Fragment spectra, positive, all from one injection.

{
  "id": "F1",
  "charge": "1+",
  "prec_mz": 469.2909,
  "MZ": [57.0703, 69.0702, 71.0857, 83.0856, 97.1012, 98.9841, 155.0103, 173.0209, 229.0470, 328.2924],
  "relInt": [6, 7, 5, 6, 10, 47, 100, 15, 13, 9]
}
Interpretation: Lipid LPG O-16:1 (C22H45O8P, [M+H]+); chains and positions are not fixed. RT 6.5 min.
Peak assignments: 229.0470 C6H14O7P+ | 173.0209 C3H10O6P+ | 155.0103 C3H8O5P+ | 98.9841 H4O4P+ | 97.1012 C7H13+ | 83.0856 C6H11+ | 71.0857 C5H11+ | 69.0702 C5H9+ | 57.0703 C4H9+

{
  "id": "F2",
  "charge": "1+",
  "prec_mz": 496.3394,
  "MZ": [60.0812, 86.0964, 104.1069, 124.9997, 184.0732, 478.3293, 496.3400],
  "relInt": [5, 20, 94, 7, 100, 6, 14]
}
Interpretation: Level 3: LPC 16:0 | C24H50NO7P | [M+H]+. Branching and the place of the chain on the backbone are not determined. RT 6.3 min.
Peak assignments: 496.3400 C24H51NO7P+ (precursor) | 478.3293 C24H49NO6P+ | 184.0732 C5H15NO4P+ | 124.9997 C2H6O4P+ | 104.1069 C5H14NO+ | 86.0964 C5H12N+ | 60.0812 C3H10N+

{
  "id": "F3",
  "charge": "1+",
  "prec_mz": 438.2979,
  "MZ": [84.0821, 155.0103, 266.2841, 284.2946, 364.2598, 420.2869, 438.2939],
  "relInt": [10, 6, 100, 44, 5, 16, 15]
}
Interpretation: LPE O-16:1, C21H44NO6P, [M+H]+ (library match). The chain is known only by its carbons and double bonds. RT 6.4 min.
Peak assignments: 438.2939 C21H45NO6P+ (precursor) | 420.2869 C21H43NO5P+ | 364.2598 C18H39NO4P+ | 284.2946 C18H38NO+ | 266.2841 C18H36N+ | 155.0103 C3H8O5P+

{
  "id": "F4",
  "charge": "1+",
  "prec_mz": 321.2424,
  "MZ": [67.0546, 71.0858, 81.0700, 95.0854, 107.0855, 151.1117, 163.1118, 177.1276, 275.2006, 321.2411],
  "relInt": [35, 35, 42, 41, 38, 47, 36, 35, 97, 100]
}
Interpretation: C20H33O3+; most likely C20H32O3 as [M+H]+. No structure assigned. RT 6.5 min.
Peak assignments: 321.2411 C20H33O3+ (precursor) | 275.2006 C18H27O2+ | 177.1276 C12H17O+ | 163.1118 C11H15O+ | 151.1117 C10H15O+ | 107.0855 C8H11+ | 95.0854 C7H11+ | 81.0700 C6H9+ | 71.0858 C5H11+ | 67.0546 C5H7+

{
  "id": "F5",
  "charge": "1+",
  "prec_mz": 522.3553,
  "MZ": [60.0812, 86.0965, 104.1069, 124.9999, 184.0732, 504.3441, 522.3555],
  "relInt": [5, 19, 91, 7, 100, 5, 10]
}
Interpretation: LPC 18:1, C26H52NO7P, [M+H]+; lysophosphatidylcholine by its class-specific fragments. Double-bond position and branching are not determined. RT 6.4 min.
Peak assignments: 522.3555 C26H53NO7P+ (precursor) | 504.3441 C26H51NO6P+ | 184.0732 C5H15NO4P+ | 124.9999 C2H6O4P+ | 104.1069 C5H14NO+ | 86.0965 C5H12N+ | 60.0812 C3H10N+

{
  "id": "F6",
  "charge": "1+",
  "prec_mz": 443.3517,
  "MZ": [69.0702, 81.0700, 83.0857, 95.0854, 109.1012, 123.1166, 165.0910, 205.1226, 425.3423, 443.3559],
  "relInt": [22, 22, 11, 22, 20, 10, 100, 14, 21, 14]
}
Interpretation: Composition C29H47O3+; not identified further. RT 6.5 min.
Peak assignments: 443.3559 C29H47O3+ (precursor) | 425.3423 C29H45O2+ | 205.1226 C13H17O2+ | 165.0910 C10H13O2+ | 123.1166 C9H15+ | 109.1012 C8H13+ | 95.0854 C7H11+ | 83.0857 C6H11+ | 81.0700 C6H9+ | 69.0702 C5H9+
Candidates, with the chance of each: 17% 13'-carboxy-alpha-tocopherol, Cc1c(C)c2c(c(C)c1O)CCC(C)(CCCC(C)CCCC(C)CCCC(C)C(=O)O)O2 as [M+H-H2O]+ | 6% CC(C)=CCCC(C)=CCCC(C)=CCCC(C)(O)CCc1c(C)c(O)c(C)c(C)c1O as [M+H]+ | 4% CC(C=O)=CCCC(C)CCCC(C)CCCC1(C)CCc2c(C)c(O)c(C)c(C)c2O1 as [M+H]+ (in silico) | 73% none of these

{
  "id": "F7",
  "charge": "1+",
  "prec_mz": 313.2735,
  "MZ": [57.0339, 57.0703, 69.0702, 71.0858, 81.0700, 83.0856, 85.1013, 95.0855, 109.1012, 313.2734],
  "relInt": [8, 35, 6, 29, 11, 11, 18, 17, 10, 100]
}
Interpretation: Composition C19H37O3+; not identified further. Class: Glycerolipids. RT 6.4 min.
Peak assignments: 313.2734 C19H37O3+ (precursor) | 109.1012 C8H13+ | 95.0855 C7H11+ | 85.1013 C6H13+ | 83.0856 C6H11+ | 81.0700 C6H9+ | 71.0858 C5H11+ | 69.0702 C5H9+ | 57.0703 C4H9+ | 57.0339 C3H5O+

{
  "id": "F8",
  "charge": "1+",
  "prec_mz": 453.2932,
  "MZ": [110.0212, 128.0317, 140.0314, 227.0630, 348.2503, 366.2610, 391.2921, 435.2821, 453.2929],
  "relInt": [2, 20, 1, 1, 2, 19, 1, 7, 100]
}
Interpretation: C22H42N2NaO6+; most likely C22H42N2O6 as [M+Na]+. No structure assigned. Class: Carboxylic acids and derivatives. RT 6.3 min.
Peak assignments: 453.2929 C22H42N2NaO6+ (precursor) | 435.2821 C22H40N2NaO5+ | 366.2610 C19H37NNaO4+ | 348.2503 C19H35NNaO3+ | 140.0314 C4H7NNaO3+ | 128.0317 C3H7NNaO3+ | 110.0212 C3H5NNaO2+
Candidates for C22H42N2O6 [M+Na]+, with the chance of each: 44% N-3-hydroxy-13-methyl-hexadecanoyl glycyl-serine, CC(C)CCCCCCCCCCCC(O)CC(=O)NCC(=O)NC(CO)C(=O)O | 5% CCCCCCCCCCCCCCC(O)CC(=O)NCC(=O)NC(CO)C(=O)O (in silico) | 51% none of these

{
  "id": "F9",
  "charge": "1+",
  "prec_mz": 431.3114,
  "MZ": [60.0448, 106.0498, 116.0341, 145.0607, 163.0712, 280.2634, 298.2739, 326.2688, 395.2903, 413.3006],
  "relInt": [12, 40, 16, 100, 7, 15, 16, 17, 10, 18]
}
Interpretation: C22H43N2O6+; most likely C22H42N2O6 as [M+H]+. No structure assigned. Class: Carboxylic acids and derivatives. RT 6.3 min.
Peak assignments: 413.3006 C22H41N2O5+ | 395.2903 C22H39N2O4+ | 326.2688 C19H36NO3+ | 298.2739 C18H36NO2+ | 280.2634 C18H34NO+ | 163.0712 C5H11N2O4+ | 145.0607 C5H9N2O3+ | 116.0341 C4H6NO3+ | 106.0498 C3H8NO3+ | 60.0448 C2H6NO+
Candidates for C22H42N2O6 [M+H]+, with the chance of each: 30% N-3-hydroxy-13-methyl-hexadecanoyl glycyl-serine, CC(C)CCCCCCCCCCCC(O)CC(=O)NCC(=O)NC(CO)C(=O)O | 3% CCCCCCCCCCCCCCC(O)CC(=O)NCC(=O)NC(CO)C(=O)O (in silico) | 3% CCCC(C)CCCCCCCCCC(O)CC(=O)NCC(=O)NC(CO)C(=O)O | 64% none of these

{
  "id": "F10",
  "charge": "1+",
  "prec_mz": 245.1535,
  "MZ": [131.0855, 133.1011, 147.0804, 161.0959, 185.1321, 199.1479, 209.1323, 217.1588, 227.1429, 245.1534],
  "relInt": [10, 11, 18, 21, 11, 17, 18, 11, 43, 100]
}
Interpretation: Composition C16H21O2+; not identified further. RT 6.3 min.
Peak assignments: 245.1534 C16H21O2+ (precursor) | 227.1429 C16H19O+ | 217.1588 C15H21O+ | 209.1323 C16H17+ | 199.1479 C15H19+ | 185.1321 C14H17+ | 161.0959 C11H13O+ | 147.0804 C10H11O+ | 133.1011 C10H13+ | 131.0855 C10H11+

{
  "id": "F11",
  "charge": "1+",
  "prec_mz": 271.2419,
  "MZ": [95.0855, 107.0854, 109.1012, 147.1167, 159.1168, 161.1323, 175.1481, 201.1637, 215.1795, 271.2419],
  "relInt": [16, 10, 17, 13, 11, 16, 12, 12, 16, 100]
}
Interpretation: Composition C20H31+; not identified further. RT 6.3 min.
Peak assignments: 271.2419 C20H31+ (precursor) | 215.1795 C16H23+ | 201.1637 C15H21+ | 175.1481 C13H19+ | 161.1323 C12H17+ | 159.1168 C12H15+ | 147.1167 C11H15+ | 109.1012 C8H13+ | 107.0854 C8H11+ | 95.0855 C7H11+

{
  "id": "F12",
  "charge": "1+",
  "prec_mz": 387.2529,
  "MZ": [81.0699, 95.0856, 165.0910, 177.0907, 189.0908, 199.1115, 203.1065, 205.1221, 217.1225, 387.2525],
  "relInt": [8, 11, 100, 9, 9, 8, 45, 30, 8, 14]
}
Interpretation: Composition C24H35O4+; not identified further. Class: Prenol lipids. RT 6.3 min.
Peak assignments: 387.2525 C24H35O4+ (precursor) | 217.1225 C14H17O2+ | 205.1221 C13H17O2+ | 203.1065 C13H15O2+ | 199.1115 C14H15O+ | 189.0908 C12H13O2+ | 177.0907 C11H13O2+ | 165.0910 C10H13O2+ | 95.0856 C7H11+ | 81.0699 C6H9+

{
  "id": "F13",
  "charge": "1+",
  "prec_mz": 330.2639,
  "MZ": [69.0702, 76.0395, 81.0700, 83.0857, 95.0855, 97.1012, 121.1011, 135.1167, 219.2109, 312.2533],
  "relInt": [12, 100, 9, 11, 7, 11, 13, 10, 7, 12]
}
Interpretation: Level 2: 3-hydroxyhexadecanoyl glycine | C18H35NO4 | [M+H]+ | CCCCCCCCCCCCCC(O)CC(=O)NCC(=O)O Chain isomers are possible. Compound class: Organic acids and derivatives / Carboxylic acids and derivatives. RT 6.5 min.
Peak assignments: 312.2533 C18H34NO3+ | 219.2109 C16H27+ | 135.1167 C10H15+ | 97.1012 C7H13+ | 95.0855 C7H11+ | 83.0857 C6H11+ | 81.0700 C6H9+ | 76.0395 C2H6NO2+ | 69.0702 C5H9+

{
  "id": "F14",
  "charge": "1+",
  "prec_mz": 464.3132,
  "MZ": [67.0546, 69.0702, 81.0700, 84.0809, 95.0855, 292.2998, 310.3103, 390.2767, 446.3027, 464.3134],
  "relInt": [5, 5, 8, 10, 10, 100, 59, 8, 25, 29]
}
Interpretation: C23H47NO6P+; most likely C23H46NO6P as [M+H]+. No structure assigned. Class: Glycerophospholipids. RT 6.5 min.
Peak assignments: 464.3134 C23H47NO6P+ (precursor) | 446.3027 C23H45NO5P+ | 390.2767 C20H41NO4P+ | 310.3103 C20H40NO+ | 292.2998 C20H38N+ | 95.0855 C7H11+ | 84.0809 C5H10N+ | 81.0700 C6H9+ | 69.0702 C5H9+ | 67.0546 C5H7+
Candidates for C23H46NO6P [M+H]+, with the chance of each: 13% CCCCCC=CCC=CCCCCCCCCNCCOP(=O)(O)OCC(O)CO (in silico) | 87% none of these

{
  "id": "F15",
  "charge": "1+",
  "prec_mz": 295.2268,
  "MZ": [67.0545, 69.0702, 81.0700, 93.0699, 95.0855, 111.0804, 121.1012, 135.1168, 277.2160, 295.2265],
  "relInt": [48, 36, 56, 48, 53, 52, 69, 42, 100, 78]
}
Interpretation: Composition C18H31O3+; not identified further. RT 6.3 min.
Peak assignments: 295.2265 C18H31O3+ (precursor) | 277.2160 C18H29O2+ | 135.1168 C10H15+ | 111.0804 C7H11O+ | 95.0855 C7H11+ | 93.0699 C7H9+ | 81.0700 C6H9+ | 69.0702 C5H9+ | 67.0545 C5H7+

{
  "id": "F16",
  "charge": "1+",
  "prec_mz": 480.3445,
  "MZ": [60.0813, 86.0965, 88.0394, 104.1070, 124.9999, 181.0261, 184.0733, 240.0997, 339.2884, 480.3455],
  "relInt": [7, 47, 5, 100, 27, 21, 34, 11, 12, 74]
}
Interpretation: C24H51NO6P+; most likely C24H50NO6P as [M+H]+. No structure assigned. Class: Glycerophospholipids. RT 6.5 min.
Peak assignments: 480.3455 C24H51NO6P+ (precursor) | 339.2884 C21H39O3+ | 240.0997 C8H19NO5P+ | 184.0733 C5H15NO4P+ | 181.0261 C5H10O5P+ | 124.9999 C2H6O4P+ | 104.1070 C5H14NO+ | 88.0394 C3H6NO2+ | 86.0965 C5H12N+ | 60.0813 C3H10N+

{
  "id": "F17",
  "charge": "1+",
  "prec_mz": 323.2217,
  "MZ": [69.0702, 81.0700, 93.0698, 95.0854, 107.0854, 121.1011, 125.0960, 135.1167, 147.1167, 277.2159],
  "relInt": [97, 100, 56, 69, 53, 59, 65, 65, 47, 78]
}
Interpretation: Composition C19H31O4+; not identified further. RT 6.3 min.
Peak assignments: 277.2159 C18H29O2+ | 147.1167 C11H15+ | 135.1167 C10H15+ | 125.0960 C8H13O+ | 107.0854 C8H11+ | 95.0854 C7H11+ | 93.0698 C7H9+ | 81.0700 C6H9+ | 69.0702 C5H9+

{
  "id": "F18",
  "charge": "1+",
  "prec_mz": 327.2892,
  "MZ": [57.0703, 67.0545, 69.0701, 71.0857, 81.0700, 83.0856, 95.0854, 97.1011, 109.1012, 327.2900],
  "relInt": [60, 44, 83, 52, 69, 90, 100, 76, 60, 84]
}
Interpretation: Formula only (level 4): ion C20H39O3+; adduct uncertain. RT 6.4 min.
Peak assignments: 327.2900 C20H39O3+ (precursor) | 109.1012 C8H13+ | 97.1011 C7H13+ | 95.0854 C7H11+ | 83.0856 C6H11+ | 81.0700 C6H9+ | 71.0857 C5H11+ | 69.0701 C5H9+ | 67.0545 C5H7+ | 57.0703 C4H9+

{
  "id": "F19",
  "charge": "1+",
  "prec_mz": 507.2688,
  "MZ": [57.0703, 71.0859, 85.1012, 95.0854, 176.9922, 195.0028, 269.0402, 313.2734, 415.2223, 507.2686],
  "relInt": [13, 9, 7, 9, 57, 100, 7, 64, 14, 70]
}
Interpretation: Lipid LPG 16:0 (C22H45O9P, [M+Na]+); chains and positions are not fixed. RT 6.3 min.
Peak assignments: 507.2686 C22H45NaO9P+ (precursor) | 415.2223 C19H37NaO6P+ | 313.2734 C19H37O3+ | 269.0402 C6H15NaO8P+ | 195.0028 C3H9NaO6P+ | 176.9922 C3H7NaO5P+ | 95.0854 C7H11+ | 85.1012 C6H13+ | 71.0859 C5H11+ | 57.0703 C4H9+

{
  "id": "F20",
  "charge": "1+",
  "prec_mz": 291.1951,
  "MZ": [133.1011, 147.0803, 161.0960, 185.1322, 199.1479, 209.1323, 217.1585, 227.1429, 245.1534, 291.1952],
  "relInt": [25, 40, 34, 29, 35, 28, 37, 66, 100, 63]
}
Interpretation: Composition C18H27O3+; not identified further. RT 6.3 min.
Peak assignments: 291.1952 C18H27O3+ (precursor) | 245.1534 C16H21O2+ | 227.1429 C16H19O+ | 217.1585 C15H21O+ | 209.1323 C16H17+ | 199.1479 C15H19+ | 185.1322 C14H17+ | 161.0960 C11H13O+ | 147.0803 C10H11O+ | 133.1011 C10H13+
Candidates for C18H28O4 [M+H-H2O]+, with the chance of each: 15% CCOC(=O)CCCCCCC(O)C=CC1C=CC(=O)C1C | 13% CCOC(=O)CCCCCCC1C(=O)C=CC1C=CC(C)O | 72% none of these

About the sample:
Source given for the study: environmental samples
Acquired on: Q Exactive
Method: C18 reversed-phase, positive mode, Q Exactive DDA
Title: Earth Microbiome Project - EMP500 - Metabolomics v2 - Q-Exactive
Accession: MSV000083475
